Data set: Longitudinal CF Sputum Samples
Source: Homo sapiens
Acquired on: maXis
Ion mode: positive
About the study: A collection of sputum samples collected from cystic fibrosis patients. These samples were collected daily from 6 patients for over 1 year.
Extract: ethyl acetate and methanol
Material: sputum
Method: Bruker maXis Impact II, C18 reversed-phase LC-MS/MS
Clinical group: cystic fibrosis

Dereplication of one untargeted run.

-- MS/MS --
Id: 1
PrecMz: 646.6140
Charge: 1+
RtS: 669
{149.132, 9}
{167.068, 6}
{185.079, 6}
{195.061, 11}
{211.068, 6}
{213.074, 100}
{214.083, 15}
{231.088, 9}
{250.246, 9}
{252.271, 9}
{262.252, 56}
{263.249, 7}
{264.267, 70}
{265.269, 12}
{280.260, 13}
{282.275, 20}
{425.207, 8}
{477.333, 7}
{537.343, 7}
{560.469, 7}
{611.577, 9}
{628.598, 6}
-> Cer 42:3;O2, C42H79NO3, [M+H]+; ceramide by its class-specific fragments.
Peak formulas, by exact mass: 628.598 C42H78NO2+; 280.260 C18H34NO+; 264.267 C18H34N+; 262.252 C18H32N+; 167.068 C9H11O3+

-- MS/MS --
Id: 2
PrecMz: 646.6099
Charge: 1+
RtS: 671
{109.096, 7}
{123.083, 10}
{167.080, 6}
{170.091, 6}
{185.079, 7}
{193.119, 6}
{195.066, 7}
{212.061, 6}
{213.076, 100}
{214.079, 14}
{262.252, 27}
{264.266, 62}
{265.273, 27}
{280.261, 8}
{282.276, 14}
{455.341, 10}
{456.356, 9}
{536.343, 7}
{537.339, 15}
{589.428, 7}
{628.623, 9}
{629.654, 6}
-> ceramide; Cer 42:3;O2; C42H79NO3; [M+H]+.
Peak formulas, by exact mass: 282.276 C18H36NO+; 280.261 C18H34NO+; 264.266 C18H34N+; 262.252 C18H32N+

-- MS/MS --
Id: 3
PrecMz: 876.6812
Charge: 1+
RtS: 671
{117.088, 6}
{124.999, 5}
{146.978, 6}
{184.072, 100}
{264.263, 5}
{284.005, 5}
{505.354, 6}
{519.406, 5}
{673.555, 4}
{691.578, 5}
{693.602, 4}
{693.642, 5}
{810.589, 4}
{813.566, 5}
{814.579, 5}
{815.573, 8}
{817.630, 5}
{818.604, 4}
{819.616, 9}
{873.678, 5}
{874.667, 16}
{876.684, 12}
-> Likely formula C52H94NO7P ([M+H]+, ion C52H95NO7P+). Class: Glycerophospholipids. (p = 0.95).
Peak formulas, by exact mass: 876.684 C52H95NO7P+ precursor; 819.616 C49H88O7P+; 124.999 C2H6O4P+

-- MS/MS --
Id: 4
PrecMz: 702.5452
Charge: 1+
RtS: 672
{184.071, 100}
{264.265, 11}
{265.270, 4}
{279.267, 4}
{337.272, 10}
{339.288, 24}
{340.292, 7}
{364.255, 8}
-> Ion formula C39H77NO7P+; adduct and structure open. Class: Glycerophospholipids. (p = 0.96).
Peak formulas, by exact mass: 337.272 C21H37O3+; 264.265 C18H34N+

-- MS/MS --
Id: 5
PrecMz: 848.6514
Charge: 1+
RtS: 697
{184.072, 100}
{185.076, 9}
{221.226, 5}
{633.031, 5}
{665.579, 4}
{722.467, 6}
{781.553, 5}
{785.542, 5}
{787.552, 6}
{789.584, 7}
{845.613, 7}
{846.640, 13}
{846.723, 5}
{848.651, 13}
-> [M+H]+ of PC O-42:6, C50H90NO7P. (p = 0.92)

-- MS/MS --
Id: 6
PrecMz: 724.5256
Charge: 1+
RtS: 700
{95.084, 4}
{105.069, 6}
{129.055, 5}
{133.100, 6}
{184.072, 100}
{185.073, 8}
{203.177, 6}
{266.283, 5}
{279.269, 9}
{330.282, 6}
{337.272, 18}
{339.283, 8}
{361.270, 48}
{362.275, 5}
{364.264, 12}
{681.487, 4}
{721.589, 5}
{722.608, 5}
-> Ion formula C41H75NO7P+; adduct and structure open. Class: Glycerophospholipids. (p = 0.99).
Peak formulas, by exact mass: 361.270 C23H37O3+; 337.272 C21H37O3+; 203.177 C15H23+; 133.100 C10H13+; 105.069 C8H9+; 95.084 C7H11+

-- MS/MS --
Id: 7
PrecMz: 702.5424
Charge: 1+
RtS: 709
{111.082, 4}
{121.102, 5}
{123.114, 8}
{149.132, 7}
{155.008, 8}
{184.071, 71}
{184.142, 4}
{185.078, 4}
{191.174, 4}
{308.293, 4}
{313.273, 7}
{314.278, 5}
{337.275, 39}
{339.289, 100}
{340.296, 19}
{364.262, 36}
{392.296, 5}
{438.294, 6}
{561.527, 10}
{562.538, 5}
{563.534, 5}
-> Ion formula C39H77NO7P+; adduct and structure open. Class: Glycerophospholipids. (p = 0.96).
Peak formulas, by exact mass: 563.534 C37H71O3+; 438.294 C21H45NO6P+; 340.296 C24H38N+; 339.289 C24H37N+•; 308.293 C20H38NO+; 185.078 C9H13O4+; 155.008 C3H8O5P+; 149.132 C11H17+

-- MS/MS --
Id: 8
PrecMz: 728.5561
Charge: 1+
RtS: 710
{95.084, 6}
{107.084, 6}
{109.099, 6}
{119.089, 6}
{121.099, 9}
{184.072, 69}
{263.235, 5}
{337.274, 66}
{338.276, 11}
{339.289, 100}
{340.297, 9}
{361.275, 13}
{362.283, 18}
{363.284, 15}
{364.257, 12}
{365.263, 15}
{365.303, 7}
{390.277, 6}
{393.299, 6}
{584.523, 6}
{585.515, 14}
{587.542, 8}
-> Ion formula C41H79NO7P+; adduct and structure open. Class: Glycerophospholipids. (p = 0.98).
Peak formulas, by exact mass: 390.277 C27H36NO+; 364.257 C18H39NO4P+; 340.297 C24H38N+; 339.289 C24H37N+•; 337.274 C24H35N+•; 263.235 C18H31O+; 107.084 C8H11+; 95.084 C7H11+

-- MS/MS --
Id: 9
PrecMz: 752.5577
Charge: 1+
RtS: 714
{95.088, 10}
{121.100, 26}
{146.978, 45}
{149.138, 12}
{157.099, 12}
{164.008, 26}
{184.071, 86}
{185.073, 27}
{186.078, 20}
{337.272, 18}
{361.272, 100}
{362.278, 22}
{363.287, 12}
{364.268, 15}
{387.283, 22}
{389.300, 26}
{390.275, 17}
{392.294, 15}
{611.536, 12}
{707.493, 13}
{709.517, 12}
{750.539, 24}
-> Ion formula C43H79NO7P+; adduct and structure open. Class: Glycerophospholipids. (p = 0.93).
Peak formulas, by exact mass: 707.493 C41H72O7P+; 611.536 C41H71O3+; 390.275 C27H36NO+; 389.300 C25H41O3+; 361.272 C26H35N+•; 337.272 C21H37O3+; 157.099 C12H13+; 121.100 C9H13+

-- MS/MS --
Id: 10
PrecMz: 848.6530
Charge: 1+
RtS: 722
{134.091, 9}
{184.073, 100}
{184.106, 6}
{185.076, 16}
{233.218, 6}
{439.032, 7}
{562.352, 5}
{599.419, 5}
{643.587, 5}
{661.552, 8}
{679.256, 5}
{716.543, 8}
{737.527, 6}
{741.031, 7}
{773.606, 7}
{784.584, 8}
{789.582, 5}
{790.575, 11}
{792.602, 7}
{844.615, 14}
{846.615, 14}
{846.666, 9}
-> [M+H]+ of PC O-42:6, C50H90NO7P (rule-based lipid annotation).

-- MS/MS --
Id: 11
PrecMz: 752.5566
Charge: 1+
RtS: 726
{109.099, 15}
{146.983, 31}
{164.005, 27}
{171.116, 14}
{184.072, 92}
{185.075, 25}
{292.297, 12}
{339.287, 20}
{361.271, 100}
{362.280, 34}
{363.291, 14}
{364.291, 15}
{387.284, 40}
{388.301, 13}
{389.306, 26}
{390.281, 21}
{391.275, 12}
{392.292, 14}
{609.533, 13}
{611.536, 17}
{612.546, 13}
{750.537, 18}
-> Ion formula C43H79NO7P+; adduct and structure open. Class: Glycerophospholipids. (p = 0.93).
Peak formulas, by exact mass: 611.536 C41H71O3+; 609.533 C38H74O3P+; 392.292 C27H38NO+; 361.271 C23H37O3+; 339.287 C21H39O3+; 292.297 C20H38N+; 171.116 C13H15+; 146.983 C4H4O4P+

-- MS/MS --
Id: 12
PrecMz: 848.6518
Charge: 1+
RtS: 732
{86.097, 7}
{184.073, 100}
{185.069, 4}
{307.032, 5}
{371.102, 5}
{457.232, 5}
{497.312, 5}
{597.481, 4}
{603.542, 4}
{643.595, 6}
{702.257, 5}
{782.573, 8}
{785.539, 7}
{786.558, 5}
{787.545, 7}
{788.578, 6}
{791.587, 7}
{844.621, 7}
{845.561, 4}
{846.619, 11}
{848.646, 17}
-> [M+H]+ of PC O-42:6, C50H90NO7P (rule-based lipid annotation). Only the total of carbons and double bonds is known.
Peak formulas, by exact mass: 848.646 C50H91NO7P+ precursor; 791.587 C47H84O7P+; 643.595 C43H79O3+; 603.542 C36H76O4P+

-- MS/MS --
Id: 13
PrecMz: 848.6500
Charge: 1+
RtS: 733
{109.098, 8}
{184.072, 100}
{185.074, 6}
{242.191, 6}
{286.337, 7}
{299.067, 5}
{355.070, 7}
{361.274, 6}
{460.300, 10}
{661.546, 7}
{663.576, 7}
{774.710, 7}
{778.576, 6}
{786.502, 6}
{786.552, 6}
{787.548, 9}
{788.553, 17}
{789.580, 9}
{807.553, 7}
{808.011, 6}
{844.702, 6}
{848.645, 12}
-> Level 3: PC O-42:6 | C50H90NO7P | [M+H]+.
Peak formulas, by exact mass: 848.645 C50H91NO7P+ precursor; 663.576 C42H80O3P+; 661.546 C38H78O6P+

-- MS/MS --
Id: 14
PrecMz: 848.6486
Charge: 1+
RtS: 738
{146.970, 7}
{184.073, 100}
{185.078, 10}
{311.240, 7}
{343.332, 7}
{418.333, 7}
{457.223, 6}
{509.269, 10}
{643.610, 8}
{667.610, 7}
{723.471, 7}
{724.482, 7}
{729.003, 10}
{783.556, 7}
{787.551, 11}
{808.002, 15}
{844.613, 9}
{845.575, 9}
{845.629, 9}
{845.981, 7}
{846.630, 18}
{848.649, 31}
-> Level 3: PC O-42:6 | C50H90NO7P | [M+H]+. Only the total of carbons and double bonds is known.
Peak formulas, by exact mass: 848.649 C50H91NO7P+ precursor; 343.332 C25H43+

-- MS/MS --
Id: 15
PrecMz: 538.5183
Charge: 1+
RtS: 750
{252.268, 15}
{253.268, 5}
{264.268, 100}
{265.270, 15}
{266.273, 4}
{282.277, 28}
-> Lipid: Cer 18:1;O2/16:0 (C34H67NO3, [M+H]+).
Peak formulas, by exact mass: 282.277 C18H36NO+

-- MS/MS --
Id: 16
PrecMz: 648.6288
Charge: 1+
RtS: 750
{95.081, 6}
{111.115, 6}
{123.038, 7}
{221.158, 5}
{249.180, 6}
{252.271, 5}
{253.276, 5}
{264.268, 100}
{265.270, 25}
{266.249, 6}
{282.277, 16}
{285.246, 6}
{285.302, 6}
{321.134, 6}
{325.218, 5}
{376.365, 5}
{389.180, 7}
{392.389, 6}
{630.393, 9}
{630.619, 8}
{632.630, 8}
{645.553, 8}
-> Level 3: Cer 18:1;O2/24:1 | C42H81NO3 | [M+H]+.
Peak formulas, by exact mass: 282.277 C18H36NO+; 111.115 C8H15+

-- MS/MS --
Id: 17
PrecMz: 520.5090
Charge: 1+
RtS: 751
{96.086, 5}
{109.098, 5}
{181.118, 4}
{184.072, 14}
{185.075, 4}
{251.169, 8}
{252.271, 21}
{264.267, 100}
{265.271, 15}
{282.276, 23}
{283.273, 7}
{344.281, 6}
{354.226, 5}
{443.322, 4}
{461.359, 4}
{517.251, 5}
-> Cer 18:1;O2/16:0, C34H67NO3, [M+H-H2O]+; ceramide by its class-specific fragments.
Peak formulas, by exact mass: 282.276 C18H36NO+

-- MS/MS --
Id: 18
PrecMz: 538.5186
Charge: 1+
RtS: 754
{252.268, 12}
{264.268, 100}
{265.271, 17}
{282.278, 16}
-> Lipid: Cer 18:1;O2/16:0 (C34H67NO3, [M+H]+). Double-bond positions are not determined.

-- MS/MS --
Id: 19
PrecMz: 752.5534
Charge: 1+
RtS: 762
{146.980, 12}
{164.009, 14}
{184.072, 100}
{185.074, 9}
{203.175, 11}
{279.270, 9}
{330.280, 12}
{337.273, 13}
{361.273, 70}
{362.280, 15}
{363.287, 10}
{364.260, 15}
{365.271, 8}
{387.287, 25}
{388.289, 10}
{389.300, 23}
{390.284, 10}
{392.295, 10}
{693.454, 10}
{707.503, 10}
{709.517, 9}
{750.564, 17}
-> Ion formula C43H79NO7P+; adduct and structure open. Class: Glycerophospholipids. (p = 0.93).
Peak formulas, by exact mass: 387.287 C25H39O3+; 364.260 C25H34NO+; 363.287 C23H39O3+; 362.280 C19H41NO3P+; 361.273 C26H35N+•; 337.273 C24H35N+•; 164.009 C4H7NO4P+

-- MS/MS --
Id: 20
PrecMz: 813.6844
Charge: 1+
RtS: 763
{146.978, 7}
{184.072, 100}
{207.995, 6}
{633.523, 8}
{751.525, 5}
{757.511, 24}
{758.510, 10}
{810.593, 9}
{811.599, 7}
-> [M+H]+ of SM 42:2;O2, C47H93N2O6P. (p = 0.92)

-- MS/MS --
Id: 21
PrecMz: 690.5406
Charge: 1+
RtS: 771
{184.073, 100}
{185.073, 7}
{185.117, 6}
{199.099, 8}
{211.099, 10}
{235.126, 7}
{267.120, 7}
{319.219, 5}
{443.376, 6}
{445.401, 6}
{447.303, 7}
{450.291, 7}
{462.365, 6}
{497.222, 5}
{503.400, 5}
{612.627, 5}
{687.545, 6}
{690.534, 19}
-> Level 3: PC O-30:1 | C38H76NO7P | [M+H]+. Sum composition; the individual chains are not resolved.
Peak formulas, by exact mass: 690.534 C38H77NO7P+ precursor; 462.365 C25H53NO4P+

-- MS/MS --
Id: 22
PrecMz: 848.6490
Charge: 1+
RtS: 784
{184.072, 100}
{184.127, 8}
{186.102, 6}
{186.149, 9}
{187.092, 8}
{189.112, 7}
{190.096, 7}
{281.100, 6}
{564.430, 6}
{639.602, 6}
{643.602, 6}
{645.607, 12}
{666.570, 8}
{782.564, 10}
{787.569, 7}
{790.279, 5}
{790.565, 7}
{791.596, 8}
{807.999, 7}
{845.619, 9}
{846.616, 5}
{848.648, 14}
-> ether phosphatidylcholine; PC O-42:6; C50H90NO7P; [M+H]+. Sum composition; the individual chains are not resolved.
Peak formulas, by exact mass: 848.648 C50H91NO7P+ precursor; 790.565 C46H81NO7P+; 639.602 C44H79O2+

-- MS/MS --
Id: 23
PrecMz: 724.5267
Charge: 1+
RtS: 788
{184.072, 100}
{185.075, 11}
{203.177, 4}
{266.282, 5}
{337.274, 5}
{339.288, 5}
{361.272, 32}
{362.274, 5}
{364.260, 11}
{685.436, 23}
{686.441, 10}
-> Ion formula C41H75NO7P+; adduct and structure open. Class: Glycerophospholipids. (p = 0.99).
Peak formulas, by exact mass: 364.260 C25H34NO+; 361.272 C26H35N+•; 266.282 C18H36N+; 203.177 C15H23+

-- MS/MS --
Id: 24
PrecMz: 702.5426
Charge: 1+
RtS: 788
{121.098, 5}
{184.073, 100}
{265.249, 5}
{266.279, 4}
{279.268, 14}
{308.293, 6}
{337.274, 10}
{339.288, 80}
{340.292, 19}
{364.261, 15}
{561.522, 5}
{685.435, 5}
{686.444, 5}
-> Ion formula C39H77NO7P+; adduct and structure open. Class: Glycerophospholipids. (p = 1.00).
Peak formulas, by exact mass: 364.261 C25H34NO+; 339.288 C24H37N+•; 308.293 C20H38NO+

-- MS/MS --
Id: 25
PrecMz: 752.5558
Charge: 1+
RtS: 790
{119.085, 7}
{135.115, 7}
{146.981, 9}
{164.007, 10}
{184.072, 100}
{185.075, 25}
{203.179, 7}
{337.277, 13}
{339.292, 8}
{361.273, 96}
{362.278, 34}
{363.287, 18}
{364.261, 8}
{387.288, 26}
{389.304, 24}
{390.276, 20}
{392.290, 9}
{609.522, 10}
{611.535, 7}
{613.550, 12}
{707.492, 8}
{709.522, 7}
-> Ion formula C43H79NO7P+; adduct and structure open. Class: Glycerophospholipids. (p = 0.99).
Peak formulas, by exact mass: 613.550 C41H73O3+; 611.535 C41H71O3+; 392.290 C20H43NO4P+; 390.276 C27H36NO+; 389.304 C28H39N+•; 387.288 C28H37N+•; 364.261 C25H34NO+; 363.287 C23H39O3+; 361.273 C26H35N+•; 135.115 C10H15+; 119.085 C9H11+

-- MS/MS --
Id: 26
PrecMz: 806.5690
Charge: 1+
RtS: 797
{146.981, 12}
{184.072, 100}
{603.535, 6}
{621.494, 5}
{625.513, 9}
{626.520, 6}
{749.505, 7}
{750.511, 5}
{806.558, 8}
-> Likely formula C46H80NO8P ([M+H]+, ion C46H81NO8P+). Class: Glycerophospholipids. (p = 0.91).
Peak formulas, by exact mass: 806.558 C46H81NO8P+ precursor; 749.505 C43H74O8P+; 626.520 C37H73NO4P+; 625.513 C41H69O4+; 621.494 C38H70O4P+
